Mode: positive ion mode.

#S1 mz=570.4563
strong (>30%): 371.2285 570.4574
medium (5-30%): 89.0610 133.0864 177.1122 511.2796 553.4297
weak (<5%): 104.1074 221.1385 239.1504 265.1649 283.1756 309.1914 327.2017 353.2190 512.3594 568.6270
Likely formula C29H60O9 ([M+NH4]+, ion C29H64NO9+). It comes off at 2.0 min.
Peak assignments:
- 133.0864: C6H13O3+
- 177.1122: C8H17O4+
- 221.1385: C10H21O5+
- 327.2017: C14H31O8+
- 371.2285: C16H35O9+ loss of C13H29N
- 553.4297: C29H61O9+ loss of NH3
- 570.4574: precursor
Structure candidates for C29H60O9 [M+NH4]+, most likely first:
- CCCCCCCCCCCC(C)OCCOCCOCCOCCOCCOCCOCCOCCO, p=0.23
- CCCCCCCCCCCCCOCCOCCOCCOCCOCCOCCOCCOCCO, p=0.06
- CCCCCCC(CCCCCC)OCCOCCOCCOCCOCCOCCOCCOCCO (in silico), p=0.03
- none of these, p=0.68

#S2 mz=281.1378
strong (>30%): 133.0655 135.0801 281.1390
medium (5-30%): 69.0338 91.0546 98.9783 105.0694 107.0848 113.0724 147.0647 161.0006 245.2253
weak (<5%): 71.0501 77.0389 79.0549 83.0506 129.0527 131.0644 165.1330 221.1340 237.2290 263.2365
Ion formula C15H21O5+; adduct and structure open. It comes off at 0.9 min.
Peak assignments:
- 69.0338: C4H5O+
- 79.0549: C6H7+
- 91.0546: C7H7+ loss of C8H14O5
- 105.0694: C8H9+ loss of C7H12O5
- 107.0848: C8H11+ loss of C7H10O5
- 133.0655: C9H9O+ loss of C6H12O4
- 135.0801: C9H11O+ loss of C6H10O4
- 147.0647: C6H11O4+ loss of C9H10O
- 281.1390: precursor

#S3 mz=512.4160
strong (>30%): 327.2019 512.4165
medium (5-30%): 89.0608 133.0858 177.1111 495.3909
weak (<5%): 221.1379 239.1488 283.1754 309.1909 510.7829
Likely formula C26H54O8 ([M+NH4]+, ion C26H58NO8+). Likely class: Organooxygen compounds. It comes off at 1.7 min.
Peak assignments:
- 89.0608: C4H9O2+
- 133.0858: C6H13O3+
- 283.1754: C12H27O7+
- 327.2019: C14H31O8+ loss of C12H27N
- 495.3909: C26H55O8+ loss of NH3
- 512.4165: precursor
Structure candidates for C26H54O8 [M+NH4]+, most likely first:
- Dodecylheptaglycol, CCCCCCCCCCCCOCCOCCOCCOCCOCCOCCOCCO, p=0.18
- CCCCCCCCCCC(C)OCCOCCOCCOCCOCCOCCOCCO (in silico), p=0.07
- CCCCCCCC(CCCC)OCCOCCOCCOCCOCCOCCOCCO, p=0.06
- none of these, p=0.69

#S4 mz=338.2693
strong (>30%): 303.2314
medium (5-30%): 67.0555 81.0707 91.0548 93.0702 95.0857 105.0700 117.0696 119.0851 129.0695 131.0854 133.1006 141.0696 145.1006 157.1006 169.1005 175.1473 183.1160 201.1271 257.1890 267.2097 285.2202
Ion formula C20H36NO3+; adduct and structure open. It comes off at 0.8 min.
Peak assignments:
- 81.0707: C6H9+
- 91.0548: C7H7+
- 93.0702: C7H9+
- 95.0857: C7H11+
- 105.0700: C8H9+
- 117.0696: C9H9+
- 119.0851: C9H11+
- 129.0695: C10H9+
- 131.0854: C10H11+
- 133.1006: C10H13+
- 141.0696: C11H9+ loss of C9H27NO3
- 145.1006: C11H13+ loss of C9H23NO3
- 157.1006: C12H13+ loss of C8H23NO3
- 169.1005: C13H13+ loss of C7H23NO3
- 175.1473: C13H19+ loss of C7H17NO3
- 183.1160: C14H15+ loss of C6H21NO3
- 257.1890: C18H25O+ loss of C2H11NO2
- 267.2097: C20H27+ loss of H9NO3
- 285.2202: C20H29O+ loss of 2 H2O + NH3
- 303.2314: C20H31O2+ loss of H2O + NH3

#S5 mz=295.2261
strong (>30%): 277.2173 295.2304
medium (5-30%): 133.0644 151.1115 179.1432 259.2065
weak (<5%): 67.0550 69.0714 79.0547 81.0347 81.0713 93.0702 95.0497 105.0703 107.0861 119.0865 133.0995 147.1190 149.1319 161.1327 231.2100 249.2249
[M+H]+ of C18H30O3. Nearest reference: FA 18:3;O; the fit is partial. Only the carbons, unsaturation and extra oxygens of the chain are known. Compound class: fatty acid. It comes off at 0.7 min.
Peak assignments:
- 79.0547: C6H7+
- 93.0702: C7H9+
- 105.0703: C8H9+ loss of C10H22O3
- 107.0861: C8H11+ loss of C10H20O3
- 119.0865: C9H11+ loss of C9H20O3
- 149.1319: C11H17+ loss of C7H14O3
- 151.1115: C10H15O+ loss of C8H16O2
- 161.1327: C12H17+ loss of C6H14O3
- 179.1432: C12H19O+ loss of C6H12O2
- 231.2100: C17H27+ loss of CH2O2 + H2O
- 259.2065: C18H27O+ loss of 2 H2O
- 277.2173: C18H29O2+ loss of H2O
- 295.2304: precursor

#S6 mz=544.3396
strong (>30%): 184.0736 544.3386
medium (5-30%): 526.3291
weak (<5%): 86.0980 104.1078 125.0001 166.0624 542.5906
Lipid: LPC 20:4 (C28H50NO7P, [M+H]+). Double-bond position and branching are not determined. It comes off at 1.2 min.
Peak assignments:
- 104.1078: C5H14NO+
- 125.0001: C2H6O4P+
- 184.0736: C5H15NO4P+
- 526.3291: C28H49NO6P+ loss of H2O
- 544.3386: precursor

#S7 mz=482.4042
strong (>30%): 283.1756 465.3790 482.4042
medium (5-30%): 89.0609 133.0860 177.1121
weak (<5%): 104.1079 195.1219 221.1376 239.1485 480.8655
Likely formula C25H52O7 ([M+NH4]+, ion C25H56NO7+). Likely class: Organooxygen compounds. It comes off at 2.1 min.
Peak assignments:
- 239.1485: C10H23O6+
- 283.1756: C12H27O7+ loss of C13H29N
- 465.3790: C25H53O7+ loss of NH3
- 482.4042: precursor
Structure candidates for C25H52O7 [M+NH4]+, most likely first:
- CCCCCCCCCCCCCOCCOCCOCCOCCOCCOCCO, p=0.22
- CCCCCCCCCCCC(C)OCCOCCOCCOCCOCCOCCO (in silico), p=0.10
- none of these, p=0.68

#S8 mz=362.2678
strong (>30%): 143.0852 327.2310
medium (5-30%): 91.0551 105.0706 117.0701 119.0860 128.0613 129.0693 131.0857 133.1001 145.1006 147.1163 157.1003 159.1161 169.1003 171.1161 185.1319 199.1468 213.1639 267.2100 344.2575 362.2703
Best ion formula, uncertain: C22H36NO3+. It comes off at 0.8 min.
Peak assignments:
- 91.0551: C7H7+
- 105.0706: C8H9+
- 117.0701: C9H9+
- 119.0860: C9H11+
- 128.0613: C10H8+•
- 129.0693: C10H9+
- 131.0857: C10H11+
- 143.0852: C11H11+
- 145.1006: C11H13+
- 147.1163: C11H15+
- 157.1003: C12H13+
- 159.1161: C12H15+
- 169.1003: C13H13+ loss of C9H23NO3
- 171.1161: C13H15+ loss of C9H21NO3
- 185.1319: C14H17+ loss of C8H19NO3
- 213.1639: C16H21+ loss of C6H15NO3
- 267.2100: C20H27+ loss of C2H9NO3
- 327.2310: C22H31O2+ loss of H2O + NH3
- 344.2575: C22H34NO2+ loss of H2O
- 362.2703: precursor

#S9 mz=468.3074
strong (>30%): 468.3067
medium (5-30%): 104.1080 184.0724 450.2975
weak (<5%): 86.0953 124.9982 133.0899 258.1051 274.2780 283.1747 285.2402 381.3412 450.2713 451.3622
LPC 14:0, C22H46NO7P, [M+H]+; lysophosphatidylcholine by its class-specific fragments. The spectrum gives chain length, not branching or attachment site. It comes off at 1.2 min.
Peak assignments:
- 104.1080: C5H14NO+
- 184.0724: C5H15NO4P+
- 450.2975: C22H45NO6P+ loss of H2O
- 468.3067: precursor

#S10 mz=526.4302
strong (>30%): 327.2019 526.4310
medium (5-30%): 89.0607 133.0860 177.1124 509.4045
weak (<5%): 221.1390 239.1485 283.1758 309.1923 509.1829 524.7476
Likely formula C27H56O8 ([M+NH4]+, ion C27H60NO8+). Likely class: Organooxygen compounds. It comes off at 2.0 min.
Peak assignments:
- 283.1758: C12H27O7+
- 327.2019: C14H31O8+ loss of C13H29N
- 509.4045: C27H57O8+ loss of NH3
- 526.4310: precursor

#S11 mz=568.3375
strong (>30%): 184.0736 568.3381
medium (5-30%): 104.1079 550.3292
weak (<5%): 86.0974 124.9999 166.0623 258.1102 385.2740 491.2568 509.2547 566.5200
lysophosphatidylcholine; LPC 22:6; C30H50NO7P; [M+H]+. It comes off at 1.3 min.
Peak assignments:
- 86.0974: C5H12N+
- 104.1079: C5H14NO+
- 124.9999: C2H6O4P+
- 184.0736: C5H15NO4P+
- 550.3292: C30H49NO6P+ loss of H2O
- 568.3381: precursor

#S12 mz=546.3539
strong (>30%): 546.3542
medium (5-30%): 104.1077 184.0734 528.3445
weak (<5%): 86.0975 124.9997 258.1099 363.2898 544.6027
Lipid: LPC 20:3 (C28H52NO7P, [M+H]+). It comes off at 1.6 min.
Peak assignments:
- 86.0975: C5H12N+
- 104.1077: C5H14NO+
- 124.9997: C2H6O4P+
- 184.0734: C5H15NO4P+
- 528.3445: C28H51NO6P+ loss of H2O
- 546.3542: precursor

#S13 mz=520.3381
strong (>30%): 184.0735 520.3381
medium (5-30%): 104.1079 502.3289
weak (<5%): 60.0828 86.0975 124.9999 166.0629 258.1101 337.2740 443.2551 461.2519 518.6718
lysophosphatidylcholine; LPC 18:2; C26H50NO7P; [M+H]+. The chain is known only by its carbons and double bonds. It comes off at 1.5 min.
Peak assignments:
- 86.0975: C5H12N+
- 104.1079: C5H14NO+
- 124.9999: C2H6O4P+
- 184.0735: C5H15NO4P+
- 337.2740: C21H37O3+ loss of C5H14NO4P
- 502.3289: C26H49NO6P+ loss of H2O
- 520.3381: precursor

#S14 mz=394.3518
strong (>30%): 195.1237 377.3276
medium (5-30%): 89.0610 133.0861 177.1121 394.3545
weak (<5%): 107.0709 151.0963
Likely formula C21H44O5 ([M+NH4]+, ion C21H48NO5+). Likely class: Organooxygen compounds. It comes off at 2.1 min.
Peak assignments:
- 195.1237: C8H19O5+ loss of C13H29N
- 377.3276: C21H45O5+ loss of NH3
- 394.3545: precursor
Structure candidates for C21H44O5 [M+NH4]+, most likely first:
- 2-[2-[2-(2-tridecoxyethoxy)ethoxy]ethoxy]ethanol, CCCCCCCCCCCCCOCCOCCOCCOCCO, p=0.26
- 2-[2-[2-[2-(11-methyldodecoxy)ethoxy]ethoxy]ethoxy]ethanol, CC(C)CCCCCCCCCCOCCOCCOCCOCCO, p=0.03
- none of these, p=0.71

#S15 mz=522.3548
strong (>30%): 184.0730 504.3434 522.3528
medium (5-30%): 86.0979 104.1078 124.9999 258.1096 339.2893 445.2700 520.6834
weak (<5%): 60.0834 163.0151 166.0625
Fragments are those of a lysophosphatidylcholine. Mass fits LPC 18:1, C26H52NO7P, as [M+H]+. It comes off at 1.7 min.
Peak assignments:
- 104.1078: C5H14NO+
- 124.9999: C2H6O4P+
- 166.0625: C5H13NO3P+
- 184.0730: C5H15NO4P+
- 258.1096: C8H21NO6P+
- 339.2893: C21H39O3+ loss of C5H14NO4P
- 445.2700: C23H42O6P+ loss of C3H11NO
- 504.3434: C26H51NO6P+ loss of H2O
- 522.3528: precursor

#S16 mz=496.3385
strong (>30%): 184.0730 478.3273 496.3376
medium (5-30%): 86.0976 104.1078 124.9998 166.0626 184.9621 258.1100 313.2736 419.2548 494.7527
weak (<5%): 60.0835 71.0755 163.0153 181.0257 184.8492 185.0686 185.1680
[M+H]+ of LPC 16:0, C24H50NO7P (rule-based lipid annotation). It comes off at 1.6 min.
Peak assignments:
- 104.1078: C5H14NO+
- 124.9998: C2H6O4P+
- 166.0626: C5H13NO3P+
- 184.0730: C5H15NO4P+
- 258.1100: C8H21NO6P+
- 313.2736: C19H37O3+ loss of C5H14NO4P
- 419.2548: C21H40O6P+ loss of C3H11NO
- 478.3273: C24H49NO6P+ loss of H2O
- 496.3376: precursor

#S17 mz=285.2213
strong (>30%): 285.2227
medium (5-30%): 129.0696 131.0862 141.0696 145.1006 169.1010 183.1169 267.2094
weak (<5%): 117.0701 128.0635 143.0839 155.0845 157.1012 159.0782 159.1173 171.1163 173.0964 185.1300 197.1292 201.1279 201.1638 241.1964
Ion formula C20H29O+; adduct and structure open. It comes off at 0.8 min.
Peak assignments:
- 117.0701: C9H9+ loss of C11H20O
- 129.0696: C10H9+ loss of C10H20O
- 131.0862: C10H11+ loss of C10H18O
- 141.0696: C11H9+ loss of C9H20O
- 145.1006: C11H13+ loss of C9H16O
- 157.1012: C12H13+ loss of C8H16O
- 159.1173: C12H15+ loss of C8H14O
- 169.1010: C13H13+ loss of C7H16O
- 171.1163: C13H15+ loss of C7H14O
- 173.0964: C12H13O+ loss of C8H16
- 183.1169: C14H15+ loss of C6H14O
- 201.1279: C14H17O+ loss of C6H12
- 201.1638: C15H21+ loss of C5H8O
- 241.1964: C18H25+ loss of C2H4O
- 267.2094: C20H27+ loss of H2O
- 285.2227: precursor

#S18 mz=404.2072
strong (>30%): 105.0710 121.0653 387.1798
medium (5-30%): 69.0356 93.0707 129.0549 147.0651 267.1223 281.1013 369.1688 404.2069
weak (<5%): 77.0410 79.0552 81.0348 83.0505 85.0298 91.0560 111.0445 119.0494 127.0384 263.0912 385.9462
Likely formula C22H26O6 ([M+NH4]+, ion C22H30NO6+). It comes off at 0.5 min.
Peak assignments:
- 93.0707: C7H9+
- 105.0710: C8H9+
- 121.0653: C8H9O+
- 129.0549: C6H9O3+
- 147.0651: C6H11O4+
- 267.1223: C14H19O5+ loss of C8H11NO
- 281.1013: C14H17O6+ loss of C8H13N
- 369.1688: C22H25O5+ loss of H2O + NH3
- 387.1798: C22H27O6+ loss of NH3
- 404.2069: precursor
Structure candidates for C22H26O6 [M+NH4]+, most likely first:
- Cc1ccc(C2OC3COC(c4ccc(C)cc4)OC3C(C(O)CO)O2)cc1, p=0.47
- Cc1cccc(C2OC3COC(c4cccc(C)c4)OC3C(C(O)CO)O2)c1, p=0.06
- Cc1ccccc1C1OC2COC(c3ccccc3C)OC2C(C(O)CO)O1, p=0.05
- Cc1ccc(C2OCC(C3OC(c4ccc(C)cc4)OC3C(O)CO)O2)cc1, p=0.04
- none of these, p=0.38

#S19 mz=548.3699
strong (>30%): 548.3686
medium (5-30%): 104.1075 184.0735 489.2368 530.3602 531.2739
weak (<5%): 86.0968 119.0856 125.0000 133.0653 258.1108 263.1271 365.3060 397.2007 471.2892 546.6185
LPC 20:2, C28H54NO7P, [M+H]+; lysophosphatidylcholine by its class-specific fragments. The chain is known only by its carbons and double bonds. It comes off at 2.0 min.
Peak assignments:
- 86.0968: C5H12N+
- 104.1075: C5H14NO+
- 119.0856: C9H11+
- 184.0735: C5H15NO4P+
- 530.3602: C28H53NO6P+ loss of H2O
- 548.3686: precursor

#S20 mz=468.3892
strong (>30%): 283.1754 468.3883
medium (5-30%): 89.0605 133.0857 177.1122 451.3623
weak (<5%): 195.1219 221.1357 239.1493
Likely formula C24H50O7 ([M+NH4]+, ion C24H54NO7+). Likely class: Organooxygen compounds. It comes off at 1.7 min.
Peak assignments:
- 283.1754: C12H27O7+ loss of C12H27N
- 451.3623: C24H51O7+ loss of NH3
- 468.3883: precursor
Structure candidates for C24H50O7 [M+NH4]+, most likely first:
- Hexaethylene glycol monododecyl ether, CCCCCCCCCCCCOCCOCCOCCOCCOCCOCCO, p=0.45
- CCCCCCCCCCC(C)OCCOCCOCCOCCOCCOCCO (in silico), p=0.04
- CCCCCCCC(CCCC)OCCOCCOCCOCCOCCOCCO, p=0.03
- none of these, p=0.48

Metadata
Sample origin: Rattus norvegicus
Study design: Plasma metabolomics of high and low capacity running rats fed ad libitum or calorie restricted (40%) for one year. Animals were sampled fed or fasted. The aim is to link caloric restriction effects to intrinsic oxidative capacity.
This injection: method: reversed phase LC-QTOF; genotype: low capacity runner; time: 52 weeks of diet; feeding state: Fed; treatment: ad libitum feeding; material: plasma
Title: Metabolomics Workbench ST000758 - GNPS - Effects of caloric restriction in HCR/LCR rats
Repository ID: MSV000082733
